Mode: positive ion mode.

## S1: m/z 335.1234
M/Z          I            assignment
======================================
317.1130     1.00         C16H17N2O5+ (H2O lost)
299.1028     0.13         C16H15N2O4+ (2 H2O lost)
289.1179     0.08         C15H17N2O4+ (CH2O2 lost)
271.1076     0.11         C15H15N2O3+ (CH2O2 + H2O lost)
257.0919     0.15         C14H13N2O3+ (C2H6O3 lost)
243.1121     0.05         C14H15N2O2+ (C2H4O4 lost)
229.0971     0.09         C13H13N2O2+
228.1040     0.04
201.1029     0.05         C12H13N2O+
189.0741     0.05
188.0707     0.05         C11H10NO2+
147.0440     0.12         C9H7O2+
86.0970      0.05         C5H12N+
84.0814      0.05         C5H10N+
83.0861      0.07         C6H11+
70.0659      0.07         C4H8N+
55.0551      0.04         C4H7+
55.0187      0.09         C3H3O+
-> The ion is C16H19N2O6+. Confidence 0.99. Collision energy 27.5.

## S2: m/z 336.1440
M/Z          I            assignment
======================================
304.1178     0.08         C16H18NO5+ (CH4O lost)
286.1071     0.03
258.1126     0.04         C15H16NO3+ (C2H6O3 lost)
199.0600     0.10         C9H11O5+
185.0447     0.11         C8H9O5+
167.0341     0.03
139.0390     0.19         C7H7O3+
136.0757     0.06         C8H10NO+
122.0603     1.00         C7H8NO+
111.0444     0.04         C6H7O2+
94.0657      0.19         C6H8N+
93.0340      0.03
83.0498      0.06         C5H7O+
67.0550      0.21         C5H7+
-> The ion is C17H22NO6+. Confidence 0.99. Collision energy 27.5.

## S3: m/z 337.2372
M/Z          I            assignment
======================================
301.2163     0.60         C20H29O2+ (2 H2O lost)
241.0857     0.77
175.1118     0.49         C12H15O+
139.1118     0.51         C9H15O+
133.1014     0.62         C10H13+
121.1014     0.86         C9H13+
119.0857     0.69         C9H11+
109.1016     0.91         C8H13+
107.0860     0.63         C8H11+
105.0703     0.70         C8H9+
97.0653      0.99         C6H9O+
95.0860      0.75         C7H11+
93.0704      0.84         C7H9+
91.0548      0.53         C7H7+
81.0705      1.00         C6H9+
79.0549      0.60         C6H7+
69.0707      0.72         C5H9+
67.0550      0.75         C5H7+
-> The ion is C20H33O4+. Confidence 1.00. Collision energy 27.5.

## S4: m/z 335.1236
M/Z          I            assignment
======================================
317.1130     0.95         C16H17N2O5+ (H2O lost)
299.1024     1.00         C16H15N2O4+ (2 H2O lost)
271.1074     0.17         C15H15N2O3+ (CH2O2 + H2O lost)
257.0921     0.10         C14H13N2O3+ (C2H6O3 lost)
253.0971     0.12         C15H13N2O2+ (CH6O4 lost)
243.1129     0.18         C14H15N2O2+ (C2H4O4 lost)
240.0892     0.20         C14H12N2O2+•
239.0812     0.05         C14H11N2O2+ (C2H8O4 lost)
229.0975     0.07         C13H13N2O2+
227.0815     0.05         C13H11N2O2+
215.0822     0.08         C12H11N2O2+
214.0733     0.06
212.0943     0.07
211.0868     0.06         C13H11N2O+
166.0499     0.06         C8H8NO3+
122.0602     0.13         C7H8NO+
94.0656      0.06         C6H8N+
70.0658      0.07         C4H8N+
-> C16H19N2O6+; most likely C16H18N2O6 as [M+H]+. No structure assigned. Confidence 0.85. Collision energy 27.5.

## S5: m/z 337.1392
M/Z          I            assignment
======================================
319.1275     0.08
301.1181     0.48         C16H17N2O4+ (2 H2O lost)
273.1227     0.09         C15H17N2O3+ (CH2O2 + H2O lost)
272.1155     0.10
212.0553     0.21         C9H10NO5+
194.0447     0.58         C9H8NO4+
166.0499     1.00         C8H8NO3+
150.0551     0.14         C8H8NO2+
148.0392     0.10         C8H6NO2+
138.0547     0.16         C7H8NO2+
126.0914     0.78         C7H12NO+
119.0857     0.14         C9H11+
109.0649     0.10         C7H9O+
93.0704      0.09         C7H9+
91.0547      0.10         C7H7+
81.0705      0.15         C6H9+
70.0658      0.08         C4H8N+
69.0706      0.07         C5H9+
-> The ion is C16H21N2O6+. Confidence 0.93. Collision energy 27.5.

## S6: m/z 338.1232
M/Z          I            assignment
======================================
338.1230     0.17         C16H20NO7+ (precursor)
203.0338     0.12         C11H7O4+
176.0706     1.00         C10H10NO2+
163.0391     0.12         C9H7O3+
158.0601     0.14         C10H8NO+
147.0441     0.15         C9H7O2+
130.0654     0.04
120.0809     0.06         C8H10N+
119.0494     0.04         C8H7O+
97.0652      0.03
97.0289      0.04         C5H5O2+
85.0290      0.10         C4H5O2+
84.0814      0.04         C5H10N+
70.0659      0.06         C4H8N+
69.0343      0.06         C4H5O+
-> The ion is C16H20NO7+. Confidence 1.00. Collision energy 27.5.

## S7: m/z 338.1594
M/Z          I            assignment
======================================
292.1542     0.16         C16H22NO4+ (CH2O2 lost)
287.0545     0.07
274.1434     0.18         C16H20NO3+ (CH2O2 + H2O lost)
182.0811     0.11         C9H12NO3+
165.0546     0.12         C9H9O3+
147.0438     0.04
136.0757     1.00         C8H10NO+
123.0441     0.07         C7H7O2+
119.0493     0.15         C8H7O+
111.0808     0.04
91.0547      0.12         C7H7+
85.0289      0.04
83.0861      0.13         C6H11+
71.0499      0.04
69.0706      0.04         C5H9+
55.0551      0.06         C4H7+
-> C17H24NO6+; most likely C17H23NO6 as [M+H]+. No structure assigned. Confidence 1.00. Collision energy 27.5.
Ranked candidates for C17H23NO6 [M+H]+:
  O=C(O)CCCCCCC(=O)NC(Cc1ccc(O)cc1)C(=O)O (in silico) 0.24
  none of these 0.76

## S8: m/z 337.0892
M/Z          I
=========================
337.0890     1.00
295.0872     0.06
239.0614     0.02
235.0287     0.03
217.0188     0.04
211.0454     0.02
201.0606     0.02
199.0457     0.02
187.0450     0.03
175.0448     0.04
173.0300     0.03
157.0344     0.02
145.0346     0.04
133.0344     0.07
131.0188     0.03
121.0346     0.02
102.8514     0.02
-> No confident match or formula. Collision energy 27.5.

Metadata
Study organism: Vachellia farnesiana
MS platform: Q Exactive
Dataset: Reference metabolome of Vachellia farnesiana, several tissues, redundant spectra removed
